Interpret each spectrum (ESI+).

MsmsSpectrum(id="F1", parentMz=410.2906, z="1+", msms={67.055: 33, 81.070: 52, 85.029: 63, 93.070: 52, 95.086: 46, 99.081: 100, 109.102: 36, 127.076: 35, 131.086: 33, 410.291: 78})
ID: [M+H]+ of CAR 16:3;O, C23H39NO5 (rule-based lipid annotation). Only the carbons, unsaturation and extra oxygens of the chain are known. It comes off at 292 s.
Peak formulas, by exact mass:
- 410.291 = precursor
- 131.086 = C10H11+
- 127.076 = C7H11O2+
- 109.102 = C8H13+
- 99.081 = C6H11O+
- 95.086 = C7H11+
- 93.070 = C7H9+
- 85.029 = C4H5O2+
- 81.070 = C6H9+
- 67.055 = C5H7+

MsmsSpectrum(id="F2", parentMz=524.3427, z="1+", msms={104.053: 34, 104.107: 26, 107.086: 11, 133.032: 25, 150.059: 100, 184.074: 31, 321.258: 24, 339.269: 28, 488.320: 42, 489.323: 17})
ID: Putatively Met-CDCA (C29H49NO5S, [M+H]+): CSCCC(NC(=O)CCC(C)C1CCC2C3C(O)CC4CC(O)CCC4(C)C3CCC12C)C(=O)O Alternative with the same formula: Met-DCA (CSCCC(NC(=O)CCC(C)C1CCC2C3CCC4CC(O)CCC4(C)C3CC(O)C12C)C(=O)O). It comes off at 293 s.
Peak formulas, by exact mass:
- 488.320 = C29H46NO3S+ (2 H2O lost)
- 339.269 = C24H35O+ (C5H15NO4S lost)
- 184.074 = C9H12O4+•
- 150.059 = C5H12NO2S+
- 133.032 = C5H9O2S+
- 107.086 = C8H11+
- 104.107 = C5H14NO+
- 104.053 = C4H10NS+

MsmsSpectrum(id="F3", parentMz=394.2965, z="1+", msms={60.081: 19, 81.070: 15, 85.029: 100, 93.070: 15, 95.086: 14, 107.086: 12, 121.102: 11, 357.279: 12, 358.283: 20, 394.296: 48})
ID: The ion is C23H40NO4+. It comes off at 294 s.
Peak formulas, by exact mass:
- 394.296 = precursor
- 121.102 = C9H13+
- 107.086 = C8H11+
- 95.086 = C7H11+
- 93.070 = C7H9+
- 85.029 = C4H5O2+
- 81.070 = C6H9+
- 60.081 = C3H10N+

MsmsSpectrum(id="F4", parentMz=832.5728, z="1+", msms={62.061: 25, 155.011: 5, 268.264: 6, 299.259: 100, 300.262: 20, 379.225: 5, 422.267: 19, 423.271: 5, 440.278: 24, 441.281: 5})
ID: No confident match or formula. It comes off at 297 s.

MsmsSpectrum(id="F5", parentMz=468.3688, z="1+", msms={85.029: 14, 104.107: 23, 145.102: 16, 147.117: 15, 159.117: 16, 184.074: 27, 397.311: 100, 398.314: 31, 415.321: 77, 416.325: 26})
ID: The ion is C27H50NO5+. It comes off at 298 s.
Peak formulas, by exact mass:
- 415.321 = C27H43O3+ (2 H2O + NH3 lost)
- 397.311 = C27H41O2+ (H9NO3 lost)
- 184.074 = C9H12O4+•
- 159.117 = C12H15+
- 147.117 = C11H15+
- 145.102 = C11H13+
- 85.029 = C4H5O2+

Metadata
Organism or sample type: Mus musculus
MS platform: Q Exactive
Material: feces
Dataset: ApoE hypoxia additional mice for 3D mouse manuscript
